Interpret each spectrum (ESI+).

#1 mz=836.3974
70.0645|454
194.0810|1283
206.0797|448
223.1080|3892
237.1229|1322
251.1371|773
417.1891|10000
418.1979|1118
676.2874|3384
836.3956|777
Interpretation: Unknown. Retention time: 4.4 min.

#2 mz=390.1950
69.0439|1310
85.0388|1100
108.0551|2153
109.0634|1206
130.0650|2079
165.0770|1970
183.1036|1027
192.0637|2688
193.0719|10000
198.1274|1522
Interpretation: Roquefortine C, C22H23N5O2, [M+H]+, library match (level 2). SMILES C=CC(C)(C)C12CC3C(=O)NC(=Cc4c[nH]cn4)C(=O)N3C1Nc1ccccc12 The spectrum does not separate it from C=CC(C)(C)C12Cc3c(O)nc(Cc4c[nH]cn4)c(=O)n3C1Nc1ccccc12. Belongs to Indoles and derivatives. Retention time: 4.7 min.
Peak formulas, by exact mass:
  198.1274 C14H16N+
  193.0719 C8H9N4O2+
  192.0637 C8H8N4O2+•
  183.1036 C13H13N+•
  165.0770 C7H9N4O+
  130.0650 C9H8N+
  109.0634 C5H7N3+•
  108.0551 C5H6N3+
  85.0388 C3H5N2O+
  69.0439 C3H5N2+

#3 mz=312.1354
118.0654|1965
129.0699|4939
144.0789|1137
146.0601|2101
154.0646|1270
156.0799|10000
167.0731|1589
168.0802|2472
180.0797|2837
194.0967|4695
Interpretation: C17H18N3O3+; most likely C17H17N3O3 as [M+H]+. No structure assigned. Retention time: 4.4 min.
Peak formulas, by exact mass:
  194.0967 C14H12N+
  180.0797 C13H10N+
  168.0802 C12H10N+
  167.0731 C12H9N+•
  156.0799 C11H10N+
  154.0646 C11H8N+
  146.0601 C9H8NO+
  129.0699 C10H9+
  118.0654 C8H8N+

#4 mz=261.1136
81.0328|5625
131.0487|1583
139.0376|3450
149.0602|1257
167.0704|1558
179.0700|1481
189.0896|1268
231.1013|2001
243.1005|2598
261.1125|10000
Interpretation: Ion formula C15H17O4+; adduct and structure open. Retention time: 4.5 min.
Peak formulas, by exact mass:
  261.1125 C15H17O4+ (precursor)
  243.1005 C15H15O3+ (H2O lost)
  231.1013 C14H15O3+ (CH2O lost)
  189.0896 C12H13O2+ (C3H4O2 lost)
  179.0700 C10H11O3+ (C5H6O lost)
  167.0704 C9H11O3+ (C6H6O lost)
  149.0602 C9H9O2+
  139.0376 C7H7O3+
  131.0487 C9H7O+
  81.0328 C5H5O+
Chance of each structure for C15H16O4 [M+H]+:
  Pseudoneolinderane, Cc1coc2c1C1C=C(CCC3OC3(C)C2)C(=O)O1: 8%
  O=C(C=CCC1CC=CC(=O)O1)CCc1ccco1: 4%
  not listed: 88%

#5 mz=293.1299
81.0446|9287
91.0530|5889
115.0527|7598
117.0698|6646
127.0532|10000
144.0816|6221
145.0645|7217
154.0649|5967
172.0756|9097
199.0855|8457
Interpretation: C18H17N2O2+; most likely C18H16N2O2 as [M+H]+. No structure assigned. Retention time: 4.6 min.
Peak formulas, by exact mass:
  199.0855 C12H11N2O+ (C6H6O lost)
  172.0756 C11H10NO+
  154.0649 C11H8N+
  145.0645 C10H9O+
  127.0532 C10H7+
  117.0698 C9H9+
  91.0530 C7H7+
  81.0446 C4H5N2+
Chance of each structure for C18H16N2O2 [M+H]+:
  4-({5-[(4-hydroxyphenyl)methyl]pyrazin-2-yl}methyl)phenol, Oc1ccc(Cc2cnc(Cc3ccc(O)cc3)cn2)cc1: 44%
  not listed: 56%

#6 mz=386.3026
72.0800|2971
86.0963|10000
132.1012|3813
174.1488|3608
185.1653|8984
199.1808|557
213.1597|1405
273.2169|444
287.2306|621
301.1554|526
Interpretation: C20H40N3O4+; most likely C20H39N3O4 as [M+H]+. No structure assigned. Retention time: 4.6 min.
Peak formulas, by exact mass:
  287.2306 C15H31N2O3+ (C5H9NO lost)
  273.2169 C14H29N2O3+
  213.1597 C11H21N2O2+
  199.1808 C11H23N2O+
  185.1653 C10H21N2O+
  174.1488 C9H20NO2+
  132.1012 C6H14NO2+
  86.0963 C5H12N+
  72.0800 C4H10N+

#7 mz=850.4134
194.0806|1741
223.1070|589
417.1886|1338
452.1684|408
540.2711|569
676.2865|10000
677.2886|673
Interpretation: No annotation. Retention time: 4.7 min.

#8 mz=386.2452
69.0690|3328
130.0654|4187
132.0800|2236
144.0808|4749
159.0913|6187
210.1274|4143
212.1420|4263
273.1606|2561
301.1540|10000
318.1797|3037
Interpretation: C22H32N3O3+; most likely C22H31N3O3 as [M+H]+. No structure assigned. Retention time: 4.6 min.
Peak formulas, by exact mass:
  318.1797 C17H24N3O3+ (C5H8 lost)
  301.1540 C17H21N2O3+ (C5H11N lost)
  212.1420 C15H18N+
  210.1274 C15H16N+
  159.0913 C10H11N2+
  144.0808 C10H10N+
  132.0800 C9H10N+
  130.0654 C9H8N+
  69.0690 C5H9+

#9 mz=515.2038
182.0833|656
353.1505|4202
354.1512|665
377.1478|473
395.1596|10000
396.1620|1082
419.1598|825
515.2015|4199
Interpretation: Unassigned. Retention time: 4.6 min.

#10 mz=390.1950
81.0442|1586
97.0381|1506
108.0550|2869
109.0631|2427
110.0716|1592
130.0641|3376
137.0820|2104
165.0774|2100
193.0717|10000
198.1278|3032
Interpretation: Formula C22H23N5O2, ion [M+H]+. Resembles Roquefortine C (c1ccc2c(c1)NC1N3C(=O)C(=Cc4c[nH]cn4)NC(=O)C3CC21C(C)(C)C=C) but not peak for peak; possibly an isomer. Alternative with the same formula: C=CC(C)(C)C12Cc3c(O)nc(Cc4c[nH]cn4)c(=O)n3C1Nc1ccccc12. Belongs to Organoheterocyclic compounds / Indoles and derivatives. Retention time: 4.6 min.
Peak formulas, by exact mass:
  198.1278 C14H16N+
  193.0717 C8H9N4O2+
  165.0774 C7H9N4O+
  137.0820 C6H9N4+
  130.0641 C9H8N+
  110.0716 C5H8N3+
  109.0631 C5H7N3+•
  108.0550 C5H6N3+
  81.0442 C4H5N2+

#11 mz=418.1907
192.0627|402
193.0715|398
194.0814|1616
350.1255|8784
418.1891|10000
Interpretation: No confident match or formula. Retention time: 4.6 min.

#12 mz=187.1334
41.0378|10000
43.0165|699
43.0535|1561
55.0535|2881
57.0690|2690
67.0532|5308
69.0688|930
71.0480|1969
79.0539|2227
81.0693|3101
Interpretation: C10H19O3+; most likely C10H18O3 as [M+H]+. No structure assigned. Retention time: 4.6 min.
Peak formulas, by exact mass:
  81.0693 C6H9+
  79.0539 C6H7+
  71.0480 C4H7O+
  69.0688 C5H9+
  67.0532 C5H7+
  57.0690 C4H9+
  55.0535 C4H7+
  43.0535 C3H7+
  41.0378 C3H5+

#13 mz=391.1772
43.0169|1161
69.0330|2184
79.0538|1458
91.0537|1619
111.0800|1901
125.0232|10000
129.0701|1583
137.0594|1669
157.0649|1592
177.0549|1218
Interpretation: C21H27O7+; most likely C21H26O7 as [M+H]+. No structure assigned. Retention time: 4.7 min.
Peak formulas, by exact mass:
  177.0549 C10H9O3+
  157.0649 C11H9O+
  137.0594 C8H9O2+
  129.0701 C10H9+
  125.0232 C6H5O3+
  111.0800 C7H11O+
  91.0537 C7H7+
  79.0538 C6H7+
  69.0330 C4H5O+
  43.0169 C2H3O+
Chance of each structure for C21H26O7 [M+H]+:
  COc1cc(C=CC=CC=CC2OC3OC(C)C(C)(O)C3(C)C2O)oc(=O)c1 (in silico): 9%
  Cc1c(O)cc(=O)oc1C=CC=CC=CC1OC2OC(C)C(C)(O)C2(C)C1O (in silico): 4%
  not listed: 87%

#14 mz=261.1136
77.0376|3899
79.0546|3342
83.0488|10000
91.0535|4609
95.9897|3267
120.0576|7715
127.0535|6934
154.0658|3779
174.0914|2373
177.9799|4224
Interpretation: Ion formula C15H17O4+; adduct and structure open. Retention time: 4.6 min.
Peak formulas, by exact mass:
  127.0535 C10H7+
  120.0576 C8H8O+•
  91.0535 C7H7+
  83.0488 C5H7O+
  79.0546 C6H7+
  77.0376 C6H5+

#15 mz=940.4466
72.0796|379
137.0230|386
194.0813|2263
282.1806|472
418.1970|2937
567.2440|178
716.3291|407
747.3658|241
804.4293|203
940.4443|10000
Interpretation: Unknown. Retention time: 4.7 min.

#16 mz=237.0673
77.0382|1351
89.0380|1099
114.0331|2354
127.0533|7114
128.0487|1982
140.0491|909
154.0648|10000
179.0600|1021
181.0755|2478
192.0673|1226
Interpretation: Ion formula C14H9N2O2+; adduct and structure open. Retention time: 4.4 min.
Peak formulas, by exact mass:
  192.0673 C13H8N2+•
  181.0755 C12H9N2+ (C2O2 lost)
  179.0600 C12H7N2+ (C2H2O2 lost)
  154.0648 C11H8N+ (C3HNO2 lost)
  140.0491 C10H6N+ (C4H3NO2 lost)
  128.0487 C9H6N+
  127.0533 C10H7+
  89.0380 C7H5+
  77.0382 C6H5+

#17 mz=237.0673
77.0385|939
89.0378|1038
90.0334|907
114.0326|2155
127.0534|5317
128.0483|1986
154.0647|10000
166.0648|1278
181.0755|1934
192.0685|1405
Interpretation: Ion formula C14H9N2O2+; adduct and structure open. Retention time: 4.5 min.
Peak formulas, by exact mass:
  192.0685 C13H8N2+•
  181.0755 C12H9N2+ (C2O2 lost)
  166.0648 C12H8N+ (C2HNO2 lost)
  154.0647 C11H8N+ (C3HNO2 lost)
  128.0483 C9H6N+
  127.0534 C10H7+
  90.0334 C6H4N+
  89.0378 C7H5+
  77.0385 C6H5+

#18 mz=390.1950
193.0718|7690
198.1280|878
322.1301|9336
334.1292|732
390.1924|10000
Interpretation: C22H23N5O2, seen as [M+H]+. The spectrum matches Roquefortine C, C=CC(C)(C)C12CC3C(=O)NC(=Cc4c[nH]cn4)C(=O)N3C1Nc1ccccc12 (MSI level 2). Retention time: 4.7 min.
Peak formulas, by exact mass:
  390.1924 C22H24N5O2+ (precursor)
  334.1292 C18H16N5O2+ (C4H8 lost)
  322.1301 C17H16N5O2+ from *C12CC3C(=O)NC(=Cc4c[nH]cn4)C(=O)N3C1Nc1ccccc12
  198.1280 C14H16N+
  193.0718 C8H9N4O2+

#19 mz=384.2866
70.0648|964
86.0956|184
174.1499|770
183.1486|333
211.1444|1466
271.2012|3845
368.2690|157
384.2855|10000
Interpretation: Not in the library, but it fragments like diprotin A (CCC(C)C(N)C(=O)N1CCCC1C(=O)NC(C(=O)O)C(C)CC) offset by +42.0470 = +C3H6. (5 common, 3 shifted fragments) Formula C20H37N3O4, [M+H]+. The scaffold is a hypothesis. Retention time: 4.4 min.
Peak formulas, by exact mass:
  384.2855 C20H38N3O4+ (precursor)
  271.2012 C14H27N2O3+
  211.1444 C11H19N2O2+
  183.1486 C10H19N2O+
  86.0956 C5H12N+
  70.0648 C4H8N+

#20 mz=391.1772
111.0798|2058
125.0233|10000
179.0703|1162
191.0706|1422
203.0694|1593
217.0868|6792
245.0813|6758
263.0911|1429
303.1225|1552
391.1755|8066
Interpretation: C21H27O7+; most likely C21H26O7 as [M+H]+. No structure assigned. Likely class: Furofurans. Retention time: 4.6 min.
Peak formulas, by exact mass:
  391.1755 C21H27O7+ (precursor)
  303.1225 C17H19O5+ (C4H8O2 lost)
  263.0911 C14H15O5+
  245.0813 C14H13O4+
  203.0694 C12H11O3+
  191.0706 C11H11O3+
  179.0703 C10H11O3+
  125.0233 C6H5O3+
  111.0798 C7H11O+
Chance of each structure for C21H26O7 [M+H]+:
  COc1cc(C=CC=CC=CC2OC3OC(C)C(C)(O)C3(C)C2O)oc(=O)c1 (in silico): 11%
  Cc1c(O)cc(=O)oc1C=CC=CC=CC1OC2OC(C)C(C)(O)C2(C)C1O (in silico): 4%
  not listed: 85%

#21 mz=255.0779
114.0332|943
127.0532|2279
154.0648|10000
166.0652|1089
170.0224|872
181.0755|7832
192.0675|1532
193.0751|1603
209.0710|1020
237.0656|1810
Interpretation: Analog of methyl 1-oxo-4-(1H-pyrrol-2-yl)-2H-isoquinoline-3-carboxylate (COC(=O)c1[nH]c(=O)c2ccccc2c1-c1ccc[nH]1); mass difference -14.0157, -CH2. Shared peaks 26, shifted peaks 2. Formula C14H10N2O3, [M+H]+. Probably one CH2 fewer (demethylated form or lower homolog); the site is not known. Retention time: 4.5 min.
Peak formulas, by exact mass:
  237.0656 C14H9N2O2+ (H2O lost)
  209.0710 C13H9N2O+ (CH2O2 lost)
  193.0751 C13H9N2+ (CH2O3 lost)
  192.0675 C13H8N2+•
  181.0755 C12H9N2+ (C2H2O3 lost)
  166.0652 C12H8N+ (C2H3NO3 lost)
  154.0648 C11H8N+
  127.0532 C10H7+

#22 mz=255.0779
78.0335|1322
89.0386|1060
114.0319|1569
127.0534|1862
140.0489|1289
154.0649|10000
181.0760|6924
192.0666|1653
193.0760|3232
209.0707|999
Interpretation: Ion formula C14H11N2O3+; adduct and structure open. Retention time: 4.6 min.
Peak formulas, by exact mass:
  209.0707 C13H9N2O+ (CH2O2 lost)
  193.0760 C13H9N2+ (CH2O3 lost)
  192.0666 C13H8N2+•
  181.0760 C12H9N2+ (C2H2O3 lost)
  154.0649 C11H8N+
  140.0489 C10H6N+
  127.0534 C10H7+
  89.0386 C7H5+
  78.0335 C5H4N+

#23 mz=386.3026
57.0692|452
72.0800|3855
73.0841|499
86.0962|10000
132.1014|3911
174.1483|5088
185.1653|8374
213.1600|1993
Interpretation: C20H40N3O4+; most likely C20H39N3O4 as [M+H]+. No structure assigned. Retention time: 4.7 min.
Peak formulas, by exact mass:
  213.1600 C11H21N2O2+
  185.1653 C10H21N2O+
  174.1483 C9H20NO2+
  132.1014 C6H14NO2+
  86.0962 C5H12N+
  72.0800 C4H10N+
  57.0692 C4H9+

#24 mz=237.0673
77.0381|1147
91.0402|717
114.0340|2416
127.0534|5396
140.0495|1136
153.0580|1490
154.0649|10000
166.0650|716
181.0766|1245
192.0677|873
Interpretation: Ion formula C14H9N2O2+; adduct and structure open. Possibly an in-source product of scan 21. Retention time: 4.5 min.
Peak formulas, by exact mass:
  166.0650 C12H8N+ (C2HNO2 lost)
  154.0649 C11H8N+ (C3HNO2 lost)
  140.0495 C10H6N+ (C4H3NO2 lost)
  127.0534 C10H7+
  77.0381 C6H5+

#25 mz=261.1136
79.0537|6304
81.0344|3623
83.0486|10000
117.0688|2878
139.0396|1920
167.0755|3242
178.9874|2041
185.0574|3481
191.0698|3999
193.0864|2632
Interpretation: Ion formula C15H17O4+; adduct and structure open. Retention time: 4.6 min.
Peak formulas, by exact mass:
  193.0864 C11H13O3+ (C4H4O lost)
  191.0698 C11H11O3+ (C4H6O lost)
  117.0688 C9H9+
  83.0486 C5H7O+
  79.0537 C6H7+

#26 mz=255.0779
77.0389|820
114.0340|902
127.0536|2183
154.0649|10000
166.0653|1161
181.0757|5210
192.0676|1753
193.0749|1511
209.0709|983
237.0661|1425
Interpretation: Ion formula C14H11N2O3+; adduct and structure open. Retention time: 4.5 min.
Peak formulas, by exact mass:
  237.0661 C14H9N2O2+ (H2O lost)
  209.0709 C13H9N2O+ (CH2O2 lost)
  193.0749 C13H9N2+ (CH2O3 lost)
  192.0676 C13H8N2+•
  181.0757 C12H9N2+ (C2H2O3 lost)
  166.0653 C12H8N+ (C2H3NO3 lost)
  154.0649 C11H8N+
  127.0536 C10H7+
  77.0389 C6H5+

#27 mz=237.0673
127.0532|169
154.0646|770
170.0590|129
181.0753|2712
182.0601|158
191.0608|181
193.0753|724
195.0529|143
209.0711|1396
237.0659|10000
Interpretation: Ion formula C14H9N2O2+; adduct and structure open. Retention time: 4.5 min.
Peak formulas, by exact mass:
  237.0659 C14H9N2O2+ (precursor)
  209.0711 C13H9N2O+ (CO lost)
  193.0753 C13H9N2+ (CO2 lost)
  191.0608 C13H7N2+ (CH2O2 lost)
  182.0601 C12H8NO+ (C2HNO lost)
  181.0753 C12H9N2+ (C2O2 lost)
  170.0590 C11H8NO+ (C3HNO lost)
  154.0646 C11H8N+ (C3HNO2 lost)
  127.0532 C10H7+

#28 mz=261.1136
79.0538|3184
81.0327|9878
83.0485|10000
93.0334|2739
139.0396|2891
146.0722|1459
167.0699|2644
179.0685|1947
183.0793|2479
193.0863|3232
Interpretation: Ion formula C15H17O4+; adduct and structure open. Retention time: 4.5 min.
Peak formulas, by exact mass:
  193.0863 C11H13O3+ (C4H4O lost)
  183.0793 C13H11O+ (C2H6O3 lost)
  167.0699 C9H11O3+ (C6H6O lost)
  146.0722 C10H10O+•
  93.0334 C6H5O+
  83.0485 C5H7O+
  81.0327 C5H5O+
  79.0538 C6H7+

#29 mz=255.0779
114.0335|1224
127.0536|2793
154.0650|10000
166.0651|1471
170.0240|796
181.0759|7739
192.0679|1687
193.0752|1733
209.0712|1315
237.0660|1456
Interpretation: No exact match. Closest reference: methyl 1-oxo-4-(1H-pyrrol-2-yl)-2H-isoquinoline-3-carboxylate, COC(=O)c1[nH]c(=O)c2ccccc2c1-c1ccc[nH]1 ([M+H]+ 269.0921), shifted by -14.0157 (-CH2). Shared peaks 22, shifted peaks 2. Ion C14H11N2O3+, neutral C14H10N2O3. Suggests one CH2 fewer (demethylated form or lower homolog). Retention time: 4.4 min.
Peak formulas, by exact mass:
  237.0660 C14H9N2O2+ (H2O lost)
  209.0712 C13H9N2O+ (CH2O2 lost)
  193.0752 C13H9N2+ (CH2O3 lost)
  192.0679 C13H8N2+•
  181.0759 C12H9N2+ (C2H2O3 lost)
  166.0651 C12H8N+ (C2H3NO3 lost)
  154.0650 C11H8N+
  127.0536 C10H7+

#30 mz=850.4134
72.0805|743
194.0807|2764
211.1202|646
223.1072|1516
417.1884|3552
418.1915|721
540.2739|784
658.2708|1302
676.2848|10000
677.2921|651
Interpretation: Not annotated. Retention time: 4.7 min.

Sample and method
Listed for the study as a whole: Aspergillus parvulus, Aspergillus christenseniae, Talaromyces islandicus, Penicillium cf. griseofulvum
Mass spectrometer: 6545 Q-TOF LC/MS
Study: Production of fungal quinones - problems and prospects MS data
